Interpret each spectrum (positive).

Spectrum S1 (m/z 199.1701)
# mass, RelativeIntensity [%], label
55.0578, 2, 
57.0732, 1, 
69.0708, 27, C5H9+ (loss of C7H14O2)
71.0512, 7, 
83.0854, 3, 
111.1174, 100, C8H15+ (loss of C4H8O2)
111.8940, 2, 
140.9734, 2, 
157.0614, 4, 
157.0985, 2, 
157.9689, 2, 
157.9824, 4, 
181.1246, 2, 
181.1588, 2, 
199.1681, 82, C12H23O2+ precursor
Identity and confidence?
Composition C12H23O2+; not identified further. Confidence 0.92. Observed at 1142 s.

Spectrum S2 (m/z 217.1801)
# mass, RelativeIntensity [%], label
69.0711, 20, C5H9+ (loss of C7H16O3)
71.0493, 3, 
83.0851, 3, 
89.0599, 5, 
111.0457, 9, 
111.1179, 100, C8H15+ (loss of C4H10O3)
117.0784, 5, 
129.0699, 14, 
129.1258, 22, 
143.0876, 4, 
147.0802, 7, 
155.0698, 11, 
157.1020, 3, 
157.9981, 3, 
173.0796, 17, 
199.1050, 3, 
199.1694, 45, C12H23O2+ (loss of H2O)
208.1099, 9, 
Best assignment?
C12H25O3+; most likely C12H24O3 as [M+H]+. No structure assigned. Confidence 0.94. Observed at 1143 s.
Possible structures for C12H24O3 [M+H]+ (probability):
  CC(C)C(=O)OCC(C)(C)C(O)C(C)C (20%)
  3-hydroxy-2,4,4-trimethylpentyl 2-methylpropanoate, CC(C)C(=O)OCC(C)C(O)C(C)(C)C (3%)
  Propanoic acid, 2-methyl-, 2-ethyl-3-hydroxyhexyl ester, CCCC(O)C(CC)COC(=O)C(C)C (3%)
  other (74%)

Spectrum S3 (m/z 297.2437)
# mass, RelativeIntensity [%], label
95.0857, 2, 
99.0810, 3, 
113.0952, 4, C7H13O+ (loss of C11H20O2)
133.1014, 3, 
135.1201, 2, 
137.1321, 2, 
147.1184, 5, 
149.1310, 4, 
163.1490, 4, 
165.1281, 3, 
173.1311, 2, 
181.1590, 3, 
233.2275, 2, 
243.2114, 6, C18H27+ (loss of 3 H2O)
261.2195, 12, 
279.2325, 100, C18H31O2+ (loss of H2O)
281.0520, 14, 
297.2436, 21, C18H33O3+ precursor
Identity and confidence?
Composition C18H33O3+; not identified further. Confidence 1.00. Observed at 1145 s.

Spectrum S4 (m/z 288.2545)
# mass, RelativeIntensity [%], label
70.0714, 1, 
88.0754, 6, C4H10NO+
95.0849, 1, 
106.0868, 22, C4H12NO2+ (loss of C12H22O)
106.9915, 1, 
227.2013, 25, C14H27O2+ (loss of C2H7NO)
270.2430, 6, C16H32NO2+ (loss of H2O)
288.2556, 100, C16H34NO3+ precursor
Best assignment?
[M+H]+ of C16H33NO3: Lauryl diethanolamide, CCCCCCCCCCCC(=O)N(CCO)CCO, or an isomer much like it. Likely class: Fatty Acyls. Confidence 0.97. Observed at 1153 s.
Possible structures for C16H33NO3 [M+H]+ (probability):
  Lauryl diethanolamide, CCCCCCCCCCCC(=O)N(CCO)CCO (16%)
  other (84%)

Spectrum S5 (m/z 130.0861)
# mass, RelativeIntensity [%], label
61.0311, 28, 
89.0611, 100, C4H9O2+ (loss of C2H3N)
89.0836, 1, 
130.0887, 3, 
What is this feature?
Composition C6H12NO2+; not identified further. Confidence 0.98. Observed at 1155 s.

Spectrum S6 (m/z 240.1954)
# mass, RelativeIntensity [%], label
85.0643, 2, 
85.0734, 2, 
93.0645, 6, 
95.0869, 14, C7H11+ (loss of C7H15NO2)
97.0659, 3, 
107.0855, 11, C8H11+ (loss of C6H15NO2)
126.9703, 8, 
131.0839, 20, 
145.1008, 31, C11H13+ (loss of C3H13NO2)
149.0936, 12, 
161.1308, 26, 
185.1294, 4, 
187.1487, 100, C14H19+ (loss of 2 H2O + NH3)
198.9530, 6, 
198.9779, 8, 
205.1575, 15, 
220.1473, 22, 
222.1526, 10, 
Best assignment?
Composition C14H26NO2+; not identified further. Confidence 0.96. Observed at 1184 s.

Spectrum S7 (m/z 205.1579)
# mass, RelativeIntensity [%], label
81.0696, 2, 
105.0709, 2, 
107.0854, 6, C8H11+ (loss of C6H10O)
109.1013, 1, 
131.0873, 6, 
133.1002, 2, 
135.1216, 1, 
145.0981, 14, 
147.0011, 3, 
147.1160, 7, C11H15+ (loss of C3H6O)
149.0244, 17, 
159.1108, 5, 
161.1326, 28, C12H17+ (loss of C2H4O)
163.0138, 3, 
187.1476, 100, C14H19+ (loss of H2O)
205.1598, 87, C14H21O+ precursor
Best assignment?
Composition C14H21O+; not identified further. Confidence 0.99. Observed at 1189 s.
Possible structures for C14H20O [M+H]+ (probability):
  4-(8-tricyclo[5.2.1.02,6]decanylidene)butanal, O=CCCC=C1CC2CC1C1CCCC21 (10%)
  other (90%)

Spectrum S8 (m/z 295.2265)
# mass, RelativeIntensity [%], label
123.1155, 2, 
125.0959, 11, C8H13O+ (loss of C10H18O2)
133.0653, 9, C9H9O+ (loss of C9H22O2)
135.0839, 3, 
153.0903, 3, C9H13O2+ (loss of C9H18O)
171.1012, 37, C9H15O3+ (loss of C9H16)
177.1273, 3, C12H17O+ (loss of C6H14O2)
193.1220, 4, C12H17O2+ (loss of C6H14O)
207.0333, 3, 
241.1931, 4, 
249.1522, 3, 
249.2190, 3, 
259.2027, 3, 
259.2193, 2, 
277.0901, 2, 
277.1762, 10, 
277.2162, 62, C18H29O2+ (loss of H2O)
295.2268, 100, C18H31O3+ precursor
Best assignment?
C18H31O3+; most likely C18H30O3 as [M+H]+. No structure assigned. Confidence 0.91. Observed at 1205 s.

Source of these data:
Organism or sample type: Aspergillus sydowii
MS platform: TripleTOF 5600
Time: 4 days
Treatment: 5.13 M NaCl
Material: culture supernatant
Method: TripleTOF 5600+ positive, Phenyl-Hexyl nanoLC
Strain: EXF-12860
Project: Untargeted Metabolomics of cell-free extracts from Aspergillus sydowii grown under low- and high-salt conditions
Keywords: untargeted metabolomics, exometabolome, aspergillus
MassIVE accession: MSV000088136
